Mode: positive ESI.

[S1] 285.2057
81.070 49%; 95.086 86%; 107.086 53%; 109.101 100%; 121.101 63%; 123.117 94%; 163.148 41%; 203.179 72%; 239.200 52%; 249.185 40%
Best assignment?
The ion is C16H29O4+. Confidence 1.00. Eluted at 527 s.
Fragment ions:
m/z 81.070 C6H9+
m/z 95.086 C7H11+ (loss of C9H18O4)
m/z 107.086 C8H11+ (loss of C8H18O4)
m/z 109.101 C8H13+ (loss of C8H16O4)
m/z 163.148 C12H19+ (loss of C4H10O4)
m/z 203.179 C15H23+ (loss of CH6O4)
m/z 239.200 C15H27O2+ (loss of CH2O2)
m/z 249.185 C16H25O2+ (loss of 2 H2O)

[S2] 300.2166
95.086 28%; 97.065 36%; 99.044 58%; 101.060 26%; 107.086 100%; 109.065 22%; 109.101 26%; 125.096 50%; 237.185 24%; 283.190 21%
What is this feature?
The ion is C16H30NO4+. Confidence 0.99. Eluted at 541 s.
Fragment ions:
m/z 95.086 C7H11+
m/z 97.065 C6H9O+
m/z 99.044 C5H7O2+
m/z 101.060 C5H9O2+ (loss of C11H21NO2)
m/z 107.086 C8H11+ (loss of C8H19NO4)
m/z 109.065 C7H9O+ (loss of C9H21NO3)
m/z 109.101 C8H13+ (loss of C8H17NO4)
m/z 237.185 C15H25O2+ (loss of CH5NO2)
m/z 283.190 C16H27O4+ (loss of NH3)

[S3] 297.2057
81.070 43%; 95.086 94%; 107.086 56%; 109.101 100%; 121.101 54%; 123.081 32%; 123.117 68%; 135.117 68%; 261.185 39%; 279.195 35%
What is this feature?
The ion is C17H29O4+. Confidence 0.97. Eluted at 538 s.
Fragment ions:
m/z 81.070 C6H9+
m/z 95.086 C7H11+
m/z 107.086 C8H11+ (loss of C9H18O4)
m/z 109.101 C8H13+ (loss of C9H16O4)
m/z 261.185 C17H25O2+ (loss of 2 H2O)
m/z 279.195 C17H27O3+ (loss of H2O)

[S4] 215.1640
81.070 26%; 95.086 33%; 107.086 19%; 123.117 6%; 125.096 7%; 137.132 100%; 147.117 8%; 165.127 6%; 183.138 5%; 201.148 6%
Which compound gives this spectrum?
C12H23O3+; most likely C12H22O3 as [M+H]+. No structure assigned. Confidence 0.96. Eluted at 546 s.
Fragment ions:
m/z 81.070 C6H9+ (loss of C6H14O3)
m/z 95.086 C7H11+ (loss of C5H12O3)
m/z 107.086 C8H11+ (loss of C4H12O3)
m/z 137.132 C10H17+ (loss of C2H6O3)
m/z 147.117 C11H15+ (loss of CH8O3)
m/z 165.127 C11H17O+ (loss of CH6O2)
m/z 183.138 C11H19O2+ (loss of CH4O)
m/z 201.148 C11H21O3+ (loss of CH2)

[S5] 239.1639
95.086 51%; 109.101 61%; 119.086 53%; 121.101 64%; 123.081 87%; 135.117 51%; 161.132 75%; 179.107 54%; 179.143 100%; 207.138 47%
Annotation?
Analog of Walleminone (C=C1CC(O)C(O)C(C)C(=O)CC2C1CC2(C)C); mass difference -14.0157, -CH2. So [M+H]+ of C14H22O3. The scaffold is a hypothesis. Eluted at 545 s.
Fragment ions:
m/z 95.086 C7H11+ (loss of C7H12O3)
m/z 109.101 C8H13+ (loss of C6H10O3)
m/z 119.086 C9H11+ (loss of C5H12O3)
m/z 161.132 C12H17+ (loss of C2H6O3)
m/z 179.107 C11H15O2+ (loss of C3H8O)
m/z 179.143 C12H19O+ (loss of C2H4O2)

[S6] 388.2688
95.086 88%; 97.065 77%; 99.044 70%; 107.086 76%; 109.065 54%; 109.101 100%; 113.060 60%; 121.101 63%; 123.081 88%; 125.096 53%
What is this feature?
The ion is C20H38NO6+. Confidence 0.93. Eluted at 537 s.
Fragment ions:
m/z 95.086 C7H11+
m/z 97.065 C6H9O+
m/z 99.044 C5H7O2+
m/z 107.086 C8H11+
m/z 109.065 C7H9O+
m/z 109.101 C8H13+
m/z 113.060 C6H9O2+

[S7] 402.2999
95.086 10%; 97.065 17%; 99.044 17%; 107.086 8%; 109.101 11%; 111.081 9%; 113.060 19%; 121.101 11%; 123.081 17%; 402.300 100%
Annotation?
Ion formula probably C25H40NO3+. Confidence 0.78. Eluted at 536 s.
Fragment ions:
m/z 95.086 C7H11+
m/z 97.065 C6H9O+
m/z 99.044 C5H7O2+
m/z 107.086 C8H11+
m/z 109.101 C8H13+
m/z 111.081 C7H11O+
m/z 113.060 C6H9O2+
m/z 402.300 C25H40NO3+ (precursor)

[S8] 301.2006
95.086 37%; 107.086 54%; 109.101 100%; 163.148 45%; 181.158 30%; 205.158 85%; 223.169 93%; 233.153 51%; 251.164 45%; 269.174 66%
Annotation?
C16H29O5+; most likely C16H28O5 as [M+H]+. No structure assigned. Confidence 0.96. Eluted at 546 s.
Fragment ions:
m/z 95.086 C7H11+
m/z 107.086 C8H11+ (loss of C8H18O5)
m/z 109.101 C8H13+ (loss of C8H16O5)
m/z 163.148 C12H19+ (loss of C4H10O5)
m/z 181.158 C12H21O+ (loss of C4H8O4)
m/z 205.158 C14H21O+ (loss of C2H8O4)
m/z 223.169 C14H23O2+ (loss of C2H6O3)
m/z 233.153 C15H21O2+ (loss of CH8O3)
m/z 251.164 C15H23O3+ (loss of CH6O2)
m/z 269.174 C15H25O4+ (loss of CH4O)

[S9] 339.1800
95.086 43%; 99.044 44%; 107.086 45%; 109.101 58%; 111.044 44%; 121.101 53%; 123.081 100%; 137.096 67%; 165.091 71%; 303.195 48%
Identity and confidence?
The ion is C18H27O6+. Another ion of the same compound would help confirm this. Confidence 0.91. Eluted at 536 s.
Fragment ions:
m/z 95.086 C7H11+
m/z 99.044 C5H7O2+
m/z 107.086 C8H11+
m/z 109.101 C8H13+
m/z 111.044 C6H7O2+
m/z 165.091 C10H13O2+ (loss of C8H14O4)

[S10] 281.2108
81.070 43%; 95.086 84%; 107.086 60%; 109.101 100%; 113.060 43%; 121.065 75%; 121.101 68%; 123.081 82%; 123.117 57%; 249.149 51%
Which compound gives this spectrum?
The ion is C17H29O3+. Confidence 0.99. Eluted at 531 s.
Fragment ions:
m/z 81.070 C6H9+
m/z 95.086 C7H11+ (loss of C10H18O3)
m/z 107.086 C8H11+ (loss of C9H18O3)
m/z 109.101 C8H13+ (loss of C9H16O3)
m/z 113.060 C6H9O2+ (loss of C11H20O)
m/z 121.065 C8H9O+ (loss of C9H20O2)

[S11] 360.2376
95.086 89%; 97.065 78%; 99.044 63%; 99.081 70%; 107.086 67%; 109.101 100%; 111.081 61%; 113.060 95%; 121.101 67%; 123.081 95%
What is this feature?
C18H34NO6+; most likely C18H30O6 as [M+NH4]+. No structure assigned. Confidence 0.99. Eluted at 539 s.
Fragment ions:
m/z 95.086 C7H11+
m/z 97.065 C6H9O+
m/z 99.044 C5H7O2+
m/z 99.081 C6H11O+
m/z 107.086 C8H11+
m/z 109.101 C8H13+
m/z 111.081 C7H11O+
m/z 113.060 C6H9O2+

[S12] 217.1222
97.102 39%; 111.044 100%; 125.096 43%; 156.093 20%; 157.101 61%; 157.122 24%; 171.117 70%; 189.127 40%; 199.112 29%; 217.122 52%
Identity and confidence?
The ion is C14H17O2+. Confidence 1.00. Eluted at 534 s.
Fragment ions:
m/z 97.102 C7H13+ (loss of C7H4O2)
m/z 111.044 C6H7O2+ (loss of C8H10)
m/z 156.093 C12H12+•
m/z 157.101 C12H13+ (loss of C2H4O2)
m/z 171.117 C13H15+ (loss of CH2O2)
m/z 189.127 C13H17O+ (loss of CO)
m/z 199.112 C14H15O+ (loss of H2O)
m/z 217.122 C14H17O2+ (precursor)

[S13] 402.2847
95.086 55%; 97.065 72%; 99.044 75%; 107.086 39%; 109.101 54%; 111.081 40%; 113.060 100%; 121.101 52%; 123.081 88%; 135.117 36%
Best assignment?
C21H40NO6+; most likely C21H36O6 as [M+NH4]+. No structure assigned. Confidence 0.97. Eluted at 538 s.
Fragment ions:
m/z 95.086 C7H11+
m/z 97.065 C6H9O+
m/z 99.044 C5H7O2+
m/z 107.086 C8H11+
m/z 109.101 C8H13+
m/z 111.081 C7H11O+
m/z 113.060 C6H9O2+

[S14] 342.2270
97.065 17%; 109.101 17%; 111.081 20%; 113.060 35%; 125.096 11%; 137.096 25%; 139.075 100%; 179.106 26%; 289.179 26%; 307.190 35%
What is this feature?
The ion is C18H32NO5+. Confidence 1.00. Eluted at 529 s.
Fragment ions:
m/z 97.065 C6H9O+
m/z 109.101 C8H13+
m/z 111.081 C7H11O+
m/z 113.060 C6H9O2+
m/z 139.075 C8H11O2+
m/z 179.106 C11H15O2+ (loss of C7H17NO3)
m/z 289.179 C18H25O3+ (loss of 2 H2O + NH3)
m/z 307.190 C18H27O4+ (loss of H2O + NH3)

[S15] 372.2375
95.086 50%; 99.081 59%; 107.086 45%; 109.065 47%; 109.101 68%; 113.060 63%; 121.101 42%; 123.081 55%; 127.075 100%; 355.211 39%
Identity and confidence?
C19H34NO6+; most likely C19H30O6 as [M+NH4]+. No structure assigned. Confidence 0.97. Eluted at 541 s.
Fragment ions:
m/z 95.086 C7H11+
m/z 99.081 C6H11O+
m/z 107.086 C8H11+
m/z 109.065 C7H9O+
m/z 109.101 C8H13+
m/z 113.060 C6H9O2+
m/z 127.075 C7H11O2+

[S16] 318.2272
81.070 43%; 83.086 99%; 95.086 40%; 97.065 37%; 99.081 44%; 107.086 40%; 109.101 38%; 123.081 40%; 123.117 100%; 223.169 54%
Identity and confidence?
C16H32NO5+; most likely C16H28O5 as [M+NH4]+. No structure assigned. Confidence 0.98. Eluted at 525 s.
Fragment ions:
m/z 81.070 C6H9+
m/z 83.086 C6H11+
m/z 95.086 C7H11+
m/z 97.065 C6H9O+
m/z 99.081 C6H11O+
m/z 107.086 C8H11+
m/z 109.101 C8H13+
m/z 223.169 C14H23O2+ (loss of C2H9NO3)

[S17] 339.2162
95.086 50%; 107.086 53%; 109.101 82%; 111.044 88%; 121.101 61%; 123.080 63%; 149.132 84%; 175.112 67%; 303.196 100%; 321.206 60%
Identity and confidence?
The ion is C19H31O5+. Confidence 0.99. Eluted at 540 s.
Fragment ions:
m/z 95.086 C7H11+
m/z 107.086 C8H11+
m/z 109.101 C8H13+
m/z 111.044 C6H7O2+
m/z 149.132 C11H17+ (loss of C8H14O5)
m/z 175.112 C12H15O+ (loss of C7H16O4)
m/z 303.196 C19H27O3+ (loss of 2 H2O)
m/z 321.206 C19H29O4+ (loss of H2O)

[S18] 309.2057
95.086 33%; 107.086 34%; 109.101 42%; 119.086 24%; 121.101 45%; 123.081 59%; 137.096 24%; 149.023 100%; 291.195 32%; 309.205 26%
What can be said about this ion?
The ion is C18H29O4+. Confidence 0.98. Eluted at 536 s.
Fragment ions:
m/z 95.086 C7H11+
m/z 107.086 C8H11+
m/z 109.101 C8H13+
m/z 119.086 C9H11+ (loss of C9H18O4)
m/z 149.023 C8H5O3+ (loss of C10H24O)
m/z 291.195 C18H27O3+ (loss of H2O)
m/z 309.205 C18H29O4+ (precursor)

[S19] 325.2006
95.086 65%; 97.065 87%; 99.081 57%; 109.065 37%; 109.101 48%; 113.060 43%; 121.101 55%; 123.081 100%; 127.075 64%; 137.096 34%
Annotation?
Ion formula probably C18H29O5+. Confidence 0.76. Eluted at 540 s.
Fragment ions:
m/z 95.086 C7H11+
m/z 97.065 C6H9O+
m/z 99.081 C6H11O+
m/z 109.065 C7H9O+
m/z 109.101 C8H13+
m/z 113.060 C6H9O2+
m/z 127.075 C7H11O2+ (loss of C11H18O3)

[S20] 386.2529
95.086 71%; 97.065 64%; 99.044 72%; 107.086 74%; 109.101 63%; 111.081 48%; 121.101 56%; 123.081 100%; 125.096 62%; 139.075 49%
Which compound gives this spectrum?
Ion formula probably C20H36NO6+. Confidence 0.72. Eluted at 544 s.
Fragment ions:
m/z 95.086 C7H11+
m/z 97.065 C6H9O+
m/z 99.044 C5H7O2+
m/z 107.086 C8H11+
m/z 109.101 C8H13+
m/z 111.081 C7H11O+
m/z 139.075 C8H11O2+

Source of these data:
Source given for the study: environmental samples
Acquired on: Q Exactive
Setting: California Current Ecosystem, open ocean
Extract: solid-phase extraction, PPL cartridge
Material: seawater dissolved organic matter
Project: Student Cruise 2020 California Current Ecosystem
Keywords: DOM, Ocean, CCE
